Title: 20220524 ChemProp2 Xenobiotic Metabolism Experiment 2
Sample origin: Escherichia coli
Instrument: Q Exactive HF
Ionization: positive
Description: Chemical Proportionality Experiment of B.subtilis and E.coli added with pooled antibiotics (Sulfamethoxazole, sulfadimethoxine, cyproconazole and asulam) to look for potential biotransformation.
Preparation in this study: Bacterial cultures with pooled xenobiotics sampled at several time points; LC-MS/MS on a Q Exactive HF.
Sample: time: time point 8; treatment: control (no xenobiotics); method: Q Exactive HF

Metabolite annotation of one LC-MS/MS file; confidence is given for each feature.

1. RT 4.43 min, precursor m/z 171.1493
89.071(100) C3H9N2O+; 72.045(92) C3H6NO+; 171.149(87) precursor; 83.086(25) C6H11+; 55.055(11) C4H7+
ID: Ion C9H19N2O+, likely [M+H]+ of C9H18N2O; structure open. Confidence 0.90.
Possible structures for C9H18N2O [M+H]+ (probability): 3-Cyclohexyl-1,1-dimethylurea, CN(C)C(=O)NC1CCCCC1 0.28; other 0.72

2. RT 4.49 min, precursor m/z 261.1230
136.076(100) C8H10NO+ tyrosine immonium; 70.066(84) C4H8N+ pyrrolinium (proline/pyrrolidine immonium); 261.125(47) precursor; 107.049(30) C7H7O+ hydroxybenzyl; 98.060(27) C5H8NO+; 155.082(14) C7H11N2O2+; 154.074(7); 233.129(6) C13H17N2O2+; 120.082(5); 225.151(5)
ID: [M+H]+, C14H16N2O3, O=C1C(Cc2ccc(O)cc2)N=C(O)C2CCCN12, cyclo(tyrosyl-prolyl) [level 2] No standard was run, so an isomer is possible.

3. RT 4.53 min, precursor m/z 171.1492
72.045(100) C3H6NO+; 89.071(98) C3H9N2O+; 171.149(83) precursor; 83.086(32) C6H11+; 55.055(11) C4H7+; 69.070(9) C5H9+
ID: Ion C9H19N2O+, likely [M+H]+ of C9H18N2O; structure open. Confidence 0.94.
Possible structures for C9H18N2O [M+H]+ (probability): 3-Cyclohexyl-1,1-dimethylurea, CN(C)C(=O)NC1CCCCC1 0.38; other 0.62

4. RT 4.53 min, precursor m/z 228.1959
95.086(100) C7H11+; 109.102(48) C8H13+; 81.070(42) C6H9+; 83.086(39) C6H11+; 67.055(34) C5H7+; 175.148(31) C13H19+; 55.055(24) C4H7+; 69.070(22) C5H9+; 97.102(22) C7H13+; 93.070(13) C7H9+
ID: Ion formula C13H26NO2+; adduct and structure open. Confidence 1.00.

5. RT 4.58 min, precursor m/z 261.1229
136.076(100) C8H10NO+ tyrosine immonium; 70.066(84) C4H8N+ pyrrolinium (proline/pyrrolidine immonium); 261.125(44) precursor; 107.050(29) C7H7O+ hydroxybenzyl; 98.061(25) C5H8NO+; 155.081(17) C7H11N2O2+; 233.105(7); 233.128(7) C13H17N2O2+; 147.042(6); 113.071(6) C5H9N2O+
ID: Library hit: cyclo(tyrosyl-prolyl); C14H16N2O3; [M+H]+; O=C1C(Cc2ccc(O)cc2)N=C(O)C2CCCN12.

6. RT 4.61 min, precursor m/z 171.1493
89.071(100) C3H9N2O+; 72.045(93) C3H6NO+; 171.149(79) precursor; 83.086(28) C6H11+; 55.055(10) C4H7+; 57.071(4) C4H9+; 73.029(4)
ID: Ion C9H19N2O+, likely [M+H]+ of C9H18N2O; structure open. Confidence 0.94.
Possible structures for C9H18N2O [M+H]+ (probability): 3-Cyclohexyl-1,1-dimethylurea, CN(C)C(=O)NC1CCCCC1 0.38; other 0.62

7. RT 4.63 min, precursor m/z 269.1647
269.165(100) precursor; 191.118(73) C11H15N2O+; 105.034(14) C7H5O+; 163.123(7) C10H15N2+; 106.037(4); 185.844(4); 80.948(4); 142.158(4)
ID: Ion C17H21N2O+, likely [M+H]+ of C17H20N2O; structure open. Confidence 0.96.
Possible structures for C17H20N2O [M+H]+ (probability): (2,3-diamino-4,5-diethylphenyl)-phenylmethanone, CCc1cc(C(=O)c2ccccc2)c(N)c(N)c1CC 0.14; (3,6-diamino-2-butylphenyl)-phenylmethanone, CCCCc1c(N)ccc(N)c1C(=O)c1ccccc1 0.05; [2,4-bis(dimethylamino)phenyl]-phenylmethanone, CN(C)c1ccc(C(=O)c2ccccc2)c(N(C)C)c1 0.03; other 0.78

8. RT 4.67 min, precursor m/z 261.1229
136.076(100) C8H10NO+ tyrosine immonium; 70.066(75) C4H8N+ pyrrolinium (proline/pyrrolidine immonium); 261.126(42) precursor; 98.060(31) C5H8NO+; 107.049(29) C7H7O+ hydroxybenzyl; 155.081(19) C7H11N2O2+; 233.128(8); 147.044(6) C9H7O2+; 154.074(6); 58.951(5)
ID: Neutral formula C14H16N2O3 ([M+H]+); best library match cyclo(tyrosyl-prolyl), SMILES c1cc(O)ccc1CC1N=C(O)C2CCCN2C1=O.

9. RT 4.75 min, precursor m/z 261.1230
136.076(100) C8H10NO+ tyrosine immonium; 70.066(95) C4H8N+ pyrrolinium (proline/pyrrolidine immonium); 261.124(47) precursor; 107.049(38) C7H7O+ hydroxybenzyl; 98.060(26) C5H8NO+; 155.081(18) C7H11N2O2+; 154.074(8); 120.080(7); 224.906(7); 82.946(6)
ID: C14H16N2O3, seen as [M+H]+. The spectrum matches cyclo(tyrosyl-prolyl), O=C1C(Cc2ccc(O)cc2)N=C(O)C2CCCN12 (MSI level 2). Isomers are not excluded.

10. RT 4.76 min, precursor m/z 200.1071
200.107(100) precursor; 172.112(19) C12H14N+; 157.089(17) C11H11N+•; 74.097(13); 75.100(9); 105.070(8) C8H9+; 100.076(5) C5H10NO+; 139.132(3); 76.944(3); 92.925(3)
ID: Ion C13H14NO+, likely [M+H]+ of C13H13NO; structure open. Confidence 0.87.
Possible structures for C13H13NO [M+H]+ (probability): 2,5-dimethyl-1-phenylpyrrole-3-carbaldehyde, Cc1cc(C=O)c(C)n1-c1ccccc1 0.13; other 0.87

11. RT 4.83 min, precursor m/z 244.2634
244.263(100) precursor; 57.071(61) C4H9+; 62.061(56) C2H8NO+; 71.086(41) C5H11+; 85.101(17) C6H13+; 117.057(11); 224.920(5); 70.066(5) C4H8N+; 120.081(4)
ID: Ion C15H34NO+, likely [M+H]+ of C15H33NO; structure open. Confidence 0.98.
Possible structures for C15H33NO [M+H]+ (probability): 2-(tridecan-2-ylamino)ethanol, CCCCCCCCCCCC(C)NCCO 0.16; other 0.84

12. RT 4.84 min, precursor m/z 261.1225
136.076(100) C8H10NO+ tyrosine immonium; 70.066(80) C4H8N+ pyrrolinium (proline/pyrrolidine immonium); 261.126(45) precursor; 107.050(28) C7H7O+ hydroxybenzyl; 98.061(25) C5H8NO+; 219.978(16); 155.081(13) C7H11N2O2+; 219.953(10); 233.128(9) C13H17N2O2+; 154.074(6)
ID: [M+H]+, C14H16N2O3, O=C1C(Cc2ccc(O)cc2)N=C(O)C2CCCN12, cyclo(tyrosyl-prolyl) [level 2]

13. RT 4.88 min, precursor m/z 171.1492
89.071(100) C3H9N2O+; 72.045(83) C3H6NO+; 171.149(78) precursor; 83.086(27) C6H11+; 55.055(8) C4H7+
ID: Ion C9H19N2O+, likely [M+H]+ of C9H18N2O; structure open. Confidence 0.94.
Possible structures for C9H18N2O [M+H]+ (probability): 3-Cyclohexyl-1,1-dimethylurea, CN(C)C(=O)NC1CCCCC1 0.38; other 0.62

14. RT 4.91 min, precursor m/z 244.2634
244.263(100) precursor; 62.061(51) C2H8NO+; 57.071(42) C4H9+; 71.086(31) C5H11+; 85.102(13) C6H13+; 224.908(3)
ID: Ion C15H34NO+, likely [M+H]+ of C15H33NO; structure open. Confidence 0.99.
Possible structures for C15H33NO [M+H]+ (probability): 2-(tridecan-2-ylamino)ethanol, CCCCCCCCCCCC(C)NCCO 0.16; other 0.84

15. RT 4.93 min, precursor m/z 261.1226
136.076(100) C8H10NO+ tyrosine immonium; 70.066(76) C4H8N+ pyrrolinium (proline/pyrrolidine immonium); 107.050(29) C7H7O+ hydroxybenzyl; 98.060(27) C5H8NO+; 144.044(19); 155.082(17) C7H11N2O2+; 224.909(11); 120.081(8); 154.074(8); 233.128(7)
ID: cyclo(tyrosyl-prolyl), C14H16N2O3, [M+H]+, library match (level 2). SMILES O=C1C(Cc2ccc(O)cc2)N=C(O)C2CCCN12

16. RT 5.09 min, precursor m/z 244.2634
244.263(100) precursor; 62.061(49) C2H8NO+; 57.071(31) C4H9+; 71.086(27) C5H11+; 85.102(11) C6H13+; 224.920(2)
ID: Ion C15H34NO+, likely [M+H]+ of C15H33NO; structure open. Confidence 0.99.
Possible structures for C15H33NO [M+H]+ (probability): 2-(tridecan-2-ylamino)ethanol, CCCCCCCCCCCC(C)NCCO 0.16; other 0.84

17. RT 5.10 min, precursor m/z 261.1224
136.076(100) C8H10NO+ tyrosine immonium; 70.066(91) C4H8N+ pyrrolinium (proline/pyrrolidine immonium); 107.049(31) C7H7O+ hydroxybenzyl; 98.060(30) C5H8NO+; 155.081(15) C7H11N2O2+; 224.921(9); 113.071(7) C5H9N2O+; 120.080(5); 190.870(5); 233.127(4)
ID: [M+H]+ of cyclo(tyrosyl-prolyl) (C14H16N2O3); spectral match. O=C1C(Cc2ccc(O)cc2)N=C(O)C2CCCN12

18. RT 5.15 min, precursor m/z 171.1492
89.071(100) C3H9N2O+; 72.045(89) C3H6NO+; 171.149(77) precursor; 83.086(28) C6H11+; 55.055(12) C4H7+
ID: Ion C9H19N2O+, likely [M+H]+ of C9H18N2O; structure open. Confidence 0.90.
Possible structures for C9H18N2O [M+H]+ (probability): 3-Cyclohexyl-1,1-dimethylurea, CN(C)C(=O)NC1CCCCC1 0.28; other 0.72

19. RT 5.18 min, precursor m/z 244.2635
244.263(100) precursor; 62.061(15) C2H8NO+; 57.071(13) C4H9+; 71.086(8) C5H11+; 226.253(6) C15H32N+; 85.102(4) C6H13+; 58.066(2) C3H8N+; 146.060(1); 125.980(1)
ID: Ion C15H34NO+, likely [M+H]+ of C15H33NO; structure open. Confidence 0.97.
Possible structures for C15H33NO [M+H]+ (probability): 2-(tridecan-2-ylamino)ethanol, CCCCCCCCCCCC(C)NCCO 0.15; other 0.85

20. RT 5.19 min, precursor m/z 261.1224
70.066(100) C4H8N+ pyrrolinium (proline/pyrrolidine immonium); 136.076(99) C8H10NO+ tyrosine immonium; 107.049(26) C7H7O+ hydroxybenzyl; 98.060(26) C5H8NO+; 155.081(19) C7H11N2O2+; 224.911(9); 120.081(7); 233.128(7) C13H17N2O2+; 154.073(7); 119.049(6) C8H7O+
ID: [M+H]+ of cyclo(tyrosyl-prolyl) (C14H16N2O3); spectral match. c1cc(O)ccc1CC1N=C(O)C2CCCN2C1=O

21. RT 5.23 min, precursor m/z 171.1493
89.071(100) C3H9N2O+; 72.045(91) C3H6NO+; 171.149(81) precursor; 83.086(20) C6H11+; 55.055(10) C4H7+
ID: Ion C9H19N2O+, likely [M+H]+ of C9H18N2O; structure open. Confidence 0.90.
Possible structures for C9H18N2O [M+H]+ (probability): 3-Cyclohexyl-1,1-dimethylurea, CN(C)C(=O)NC1CCCCC1 0.28; other 0.72

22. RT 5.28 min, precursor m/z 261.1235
70.066(100) C4H8N+ pyrrolinium (proline/pyrrolidine immonium); 136.076(99) C8H10NO+ tyrosine immonium; 261.126(65) precursor; 107.049(29) C7H7O+ hydroxybenzyl; 98.061(28) C5H8NO+; 155.081(20) C7H11N2O2+; 120.081(10); 233.129(8) C13H17N2O2+; 62.982(8); 147.044(7) C9H7O2+
ID: Level 2: cyclo(tyrosyl-prolyl) | C14H16N2O3 | [M+H]+ | O=C1C(Cc2ccc(O)cc2)N=C(O)C2CCCN12

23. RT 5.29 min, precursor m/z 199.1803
74.097(100) C4H12N+; 100.076(30) C5H10NO+; 199.181(25) precursor; 72.045(7) C3H6NO+; 83.086(7) C6H11+
ID: Ion C11H23N2O+, likely [M+H]+ of C11H22N2O; structure open. Confidence 0.96.
Possible structures for C11H22N2O [M+H]+ (probability): 3-cyclohexyl-1,1-diethylurea, CCN(CC)C(=O)NC1CCCCC1 0.20; other 0.80

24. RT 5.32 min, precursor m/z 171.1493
89.071(100) C3H9N2O+; 72.045(93) C3H6NO+; 171.149(89) precursor; 83.086(26) C6H11+; 55.055(12) C4H7+
ID: Ion C9H19N2O+, likely [M+H]+ of C9H18N2O; structure open. Confidence 0.94.
Possible structures for C9H18N2O [M+H]+ (probability): 3-Cyclohexyl-1,1-dimethylurea, CN(C)C(=O)NC1CCCCC1 0.38; other 0.62

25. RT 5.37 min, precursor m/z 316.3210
316.321(100) precursor; 106.087(51); 57.071(27) C4H9+; 88.076(25); 71.086(19) C5H11+; 85.102(11) C6H13+; 70.066(10)
ID: Ion formula C19H42NO2+; adduct and structure open. Confidence 1.00.

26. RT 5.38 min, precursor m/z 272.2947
272.295(100) precursor; 57.071(48) C4H9+; 62.061(45) C2H8NO+; 71.086(42) C5H11+; 85.102(21) C6H13+; 72.081(10) C4H10N+; 224.926(7); 104.991(5)
ID: Ion C17H38NO+, likely [M+H]+ of C17H37NO; structure open. Confidence 0.98.
Possible structures for C17H37NO [M+H]+ (probability): CCCCCCCCCCCCCC(C)NCCO (in silico) 0.12; 2-pentadecoxyethanamine, CCCCCCCCCCCCCCCOCCN 0.10; other 0.78

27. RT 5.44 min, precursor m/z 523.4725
57.071(100) C4H9+; 95.086(88) C7H11+; 71.086(71) C5H11+; 81.070(67) C6H9+; 69.070(62) C5H9+; 83.086(43) C6H11+; 523.471(42) precursor; 109.102(41) C8H13+; 85.102(37) C6H13+; 67.055(32) C5H7+
ID: Ion C33H63O4+, likely [M+H-H2O]+ of C33H64O5; structure open. Confidence 0.94.

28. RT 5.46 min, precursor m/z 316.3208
316.321(100) precursor; 106.087(46); 88.076(26); 57.071(15) C4H9+; 70.066(10); 71.086(10) C5H11+; 85.102(6) C6H13+
ID: Ion formula C19H42NO2+; adduct and structure open. Confidence 1.00.

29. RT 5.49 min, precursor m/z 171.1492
89.071(100) C3H9N2O+; 72.045(84) C3H6NO+; 171.149(77) precursor; 83.086(24) C6H11+; 55.055(10) C4H7+
ID: Ion C9H19N2O+, likely [M+H]+ of C9H18N2O; structure open. Confidence 0.90.
Possible structures for C9H18N2O [M+H]+ (probability): 3-Cyclohexyl-1,1-dimethylurea, CN(C)C(=O)NC1CCCCC1 0.28; other 0.72

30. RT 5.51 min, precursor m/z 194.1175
194.117(100) precursor; 135.044(93) C8H7O2+; 58.066(24) C3H8N+; 121.065(11) C8H9O+; 149.060(9) C9H9O2+; 138.100(6); 96.966(5); 100.891(5)
ID: Ion C11H16NO2+, likely [M+H]+ of C11H15NO2; structure open. Confidence 0.96.
Possible structures for C11H15NO2 [M+H]+ (probability): 1,3-Benzodioxolylbutanamine, CCC(N)Cc1ccc2c(c1)OCO2 0.06; CNC(C)Cc1cccc(C(=O)O)c1 (in silico) 0.05; 3-[[ethyl(methyl)amino]methyl]benzoic acid, CCN(C)Cc1cccc(C(=O)O)c1 0.03; other 0.86

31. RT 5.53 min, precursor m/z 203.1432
203.143(100) precursor; 81.070(30) C6H9+; 157.101(29) C12H13+; 159.117(25) C12H15+; 185.133(22) C14H17+; 69.071(21) C5H9+; 119.086(19) C9H11+; 133.101(16) C10H13+; 143.086(13) C11H11+; 145.101(13) C11H13+
ID: Ion formula C14H19O+; adduct and structure open. Confidence 1.00.

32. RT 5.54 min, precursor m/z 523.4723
57.071(100) C4H9+; 95.086(99) C7H11+; 71.086(81) C5H11+; 81.070(67) C6H9+; 69.071(60) C5H9+; 109.101(42) C8H13+; 85.102(40) C6H13+; 83.086(34) C6H11+; 67.055(34) C5H7+; 523.472(33) precursor
ID: Ion C33H63O4+, likely [M+H-H2O]+ of C33H64O5; structure open. Confidence 0.94.

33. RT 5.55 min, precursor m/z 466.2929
325.273(100) C20H37O3+; 62.061(25) C2H8NO+; 69.070(14) C5H9+; 83.086(12) C6H11+; 294.279(10) C19H36NO+; 95.086(9) C7H11+; 81.071(9) C6H9+; 97.102(8) C7H13+; 67.055(7) C5H7+; 55.055(7) C4H7+
ID: Level 3: LPE 17:1 | C22H44NO7P | [M+H]+. The chain is known only by its carbons and double bonds.

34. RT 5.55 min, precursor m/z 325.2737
69.070(100) C5H9+; 325.273(96) precursor; 83.086(76) C6H11+; 81.070(55) C6H9+; 95.086(53) C7H11+; 55.055(47) C4H7+; 57.034(41) C3H5O+; 97.102(40) C7H13+; 67.055(35) C5H7+; 57.071(30) C4H9+
ID: Ion C20H37O3+, likely [M+H-H2O]+ of C20H38O4; structure open. Confidence 0.91.

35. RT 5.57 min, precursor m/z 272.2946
272.294(100) precursor; 62.061(30) C2H8NO+; 57.071(18) C4H9+; 71.086(14) C5H11+; 218.120(13); 85.102(9) C6H13+; 157.088(4); 254.283(3); 226.159(2); 170.097(2)
ID: Ion C17H38NO+, likely [M+H]+ of C17H37NO; structure open. Confidence 0.96.
Possible structures for C17H37NO [M+H]+ (probability): CCCCCCCCCCCCCC(C)NCCO (in silico) 0.12; 2-pentadecoxyethanamine, CCCCCCCCCCCCCCCOCCN 0.10; other 0.78

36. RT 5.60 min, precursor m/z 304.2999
304.300(100) precursor; 91.055(92) C7H7+; 58.066(37) C3H8N+; 212.237(36) C14H30N+; 80.050(6) C5H6N+
ID: Benzododecinium, CCCCCCCCCCCC[N+](C)(C)Cc1ccccc1 or a close isomer (C21H38N, [M]+). Likely class: Benzene and substituted derivatives. Confidence 0.97.
Possible structures for C21H38N [M]+ (probability): Benzododecinium, CCCCCCCCCCCC[N+](C)(C)Cc1ccccc1 0.97; other 0.03

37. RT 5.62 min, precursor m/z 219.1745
219.174(100) precursor; 203.143(24) C14H19O+; 82.945(17); 119.085(8) C9H11+; 95.050(6) C6H7O+; 90.977(6); 123.024(5); 121.101(4) C9H13+; 161.096(4) C11H13O+; 141.000(4)
ID: Ion formula C15H23O+; adduct and structure open. Confidence 1.00.
Possible structures for C15H24O2 [M+H-H2O]+ (probability): 3,5-Di-tert-butyl-4-hydroxybenzyl alcohol, CC(C)(C)c1cc(CO)cc(C(C)(C)C)c1O 0.30; other 0.70

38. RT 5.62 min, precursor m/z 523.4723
57.071(100) C4H9+; 95.086(92) C7H11+; 71.086(78) C5H11+; 81.070(69) C6H9+; 69.071(63) C5H9+; 523.471(45) precursor; 109.101(43) C8H13+; 83.086(41) C6H11+; 85.102(39) C6H13+; 67.055(33) C5H7+
ID: Ion C33H63O4+, likely [M+H-H2O]+ of C33H64O5; structure open. Likely class: Glycerolipids. Confidence 0.94.
